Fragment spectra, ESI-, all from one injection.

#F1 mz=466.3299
strong (>30%): 466.3314 [precursor]
medium (5-30%): 377.2471 [C19H38O5P-] 269.2483 [C17H33O2-] 168.0440 [C4H11NO4P-] 91.9772 78.9595 [O3P-]
weak (<5%): 406.1034 302.8885 248.1355 196.0387 [C5H11NO5P-] 109.0742 91.9718 75.9090 74.9915 50.9183
ID: Likely formula C23H50NO6P ([M-H]-, ion C23H49NO6P-). (p = 0.90). It comes off at 221 s. Collision energy 27.5.

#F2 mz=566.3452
strong (>30%): 281.2488 [C18H33O2-]
medium (5-30%): 506.3255 [C25H49NO7P-] 224.0699 [C7H15NO5P-]
ID: Level 3: LPC 18:1 | C26H52NO7P | [M+HCOO]-. It comes off at 210 s. Collision energy 27.5.

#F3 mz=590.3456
strong (>30%): 305.2488 [C20H33O2-]
medium (5-30%): 530.3253 [C27H49NO7P-] 224.0699 [C7H15NO5P-]
weak (<5%): 242.0804
ID: LPC 20:3, C28H52NO7P, [M+HCOO]-; lysophosphatidylcholine by its class-specific fragments. Double-bond position and branching are not determined. It comes off at 191 s. Collision energy 27.5.

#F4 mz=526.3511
strong (>30%): 466.3310 [C23H49NO6P-]
medium (5-30%): 91.9755
weak (<5%): 510.3467 377.2477 [C19H38O5P-] 90.9908 79.9785
ID: Likely formula C24H52NO6P ([M+HCOO]-, ion C25H53NO8P-). Likely class: Glycerophospholipids. (p = 0.96). It comes off at 221 s. Collision energy 27.5.

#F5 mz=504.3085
strong (>30%): 279.2333 [C18H31O2-]
medium (5-30%): 224.0700 [C7H15NO5P-]
weak (<5%): 504.3094 [precursor]
ID: The ion is C25H47NO7P-. Likely class: Glycerophospholipids. (p = 1.00). It comes off at 158 s. Collision energy 27.5.

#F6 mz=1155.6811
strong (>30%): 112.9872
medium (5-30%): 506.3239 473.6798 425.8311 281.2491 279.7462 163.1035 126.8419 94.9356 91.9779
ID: No annotation. It comes off at 197 s. Collision energy 27.5.

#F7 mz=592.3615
strong (>30%): 307.2645 [C20H35O2-]
medium (5-30%): 532.3425 [C27H51NO7P-] 224.0703 [C7H15NO5P-]
weak (<5%): 91.9768
ID: Level 3: LPC 20:2 | C28H54NO7P | [M+HCOO]-. The chain is known only by its carbons and double bonds. It comes off at 204 s. Collision energy 27.5.

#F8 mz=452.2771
strong (>30%): 255.2335 [C16H31O2-]
medium (5-30%): 452.2758 [precursor] 196.0385 [C5H11NO5P-]
ID: Lipid: LPE 16:0 (C21H44NO7P, [M-H]-). It comes off at 188 s. Collision energy 27.5.

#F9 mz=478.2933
strong (>30%): 281.2489 [C18H33O2-]
medium (5-30%): 478.2950 [precursor] 196.0390 [C5H11NO5P-]
ID: lysophosphatidylethanolamine; LPE 18:1; C23H46NO7P; [M-H]-. It comes off at 205 s. Collision energy 27.5.

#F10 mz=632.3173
strong (>30%): 112.9870 [C2H2NaO4-] 91.9764 89.0253 [C3H5O3-]
medium (5-30%): 376.9740 303.2293 [C18H32NaO2-] 294.7761 267.3102 205.7951 168.0262 138.9143 138.1290 [C9H16N-] 101.0377 68.9960 [CH2NaO2-]
ID: The ion is C28H52NNaO11P-. Another ion of the same compound would help confirm this. (p = 0.96). It comes off at 159 s. Collision energy 27.5.

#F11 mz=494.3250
strong (>30%): 269.2488 [C17H33O2-]
medium (5-30%): 494.3324 [precursor] 224.0698 [C7H15NO5P-]
ID: Likely formula C24H50NO7P ([M-H]-, ion C24H49NO7P-). Likely class: Glycerophospholipids. (p = 0.91). It comes off at 221 s. Collision energy 27.5.

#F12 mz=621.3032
strong (>30%): 621.3074 [precursor] 305.2493 [C20H33O2-] 241.0125 [C6H10O8P-] 152.9970 [C3H6O5P-] 91.9768
medium (5-30%): 536.2767 [C25H45O10P-•] 379.0721 315.0514 273.7935 204.2494 100.0163
ID: LPI 20:3, C29H51O12P, [M-H]-; lysophosphatidylinositol by its class-specific fragments. It comes off at 171 s. Collision energy 27.5.

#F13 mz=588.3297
strong (>30%): 303.2331 [C20H31O2-]
medium (5-30%): 528.3094 [C27H47NO7P-] 259.2438 [C19H31-] 224.0701 [C7H15NO5P-]
weak (<5%): 242.0808 [C7H17NO6P-]
ID: [M+HCOO]- of LPC 20:4, C28H50NO7P (rule-based lipid annotation). It comes off at 167 s. Collision energy 27.5.

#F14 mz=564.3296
strong (>30%): 279.2332 [C18H31O2-]
medium (5-30%): 504.3102 [C25H47NO7P-] 224.0701 [C7H15NO5P-]
ID: LPC 18:2, C26H50NO7P, [M+HCOO]-; lysophosphatidylcholine by its class-specific fragments. It comes off at 171 s. Collision energy 27.5.

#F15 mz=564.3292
strong (>30%): 279.2333 [C18H31O2-]
medium (5-30%): 504.3099 [C25H47NO7P-] 309.1845 [C14H30O5P-] 237.8800 229.7602 225.0755 103.9447 91.9742 87.9453 60.9133
ID: lysophosphatidylcholine; LPC 18:2; C26H50NO7P; [M+HCOO]-. It comes off at 193 s. Collision energy 27.5.

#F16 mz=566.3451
strong (>30%): 281.2490 [C18H33O2-]
medium (5-30%): 506.3263 [C25H49NO7P-]
ID: Fragments are those of a lysophosphatidylcholine. Mass fits LPC 18:1, C26H52NO7P, as [M+HCOO]-. It comes off at 187 s. Collision energy 27.5.

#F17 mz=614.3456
strong (>30%): 329.2491 [C22H33O2-]
medium (5-30%): 554.3279 [C29H49NO7P-] 285.2592 [C21H33-] 231.2124 [C17H27-]
weak (<5%): 329.2891 251.2029 242.0798 [C7H17NO6P-] 91.9743
ID: lysophosphatidylcholine; LPC 22:5; C30H52NO7P; [M+HCOO]-. It comes off at 167 s. Collision energy 27.5.

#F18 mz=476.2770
strong (>30%): 279.2332 [C18H31O2-]
medium (5-30%): 476.2776 [precursor] 196.0388 [C5H11NO5P-]
ID: Level 3: LPE 18:2 | C23H44NO7P | [M-H]-. It comes off at 160 s. Collision energy 27.5.

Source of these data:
Instrument: Thermo Q Exactive Orbitrap
Run type: pooled QC
Sample metadata: chromatography: Reversed phase; Thermo Acclaim C30 (150 x 2.1mm,3um); material: Blood (plasma)
Dataset: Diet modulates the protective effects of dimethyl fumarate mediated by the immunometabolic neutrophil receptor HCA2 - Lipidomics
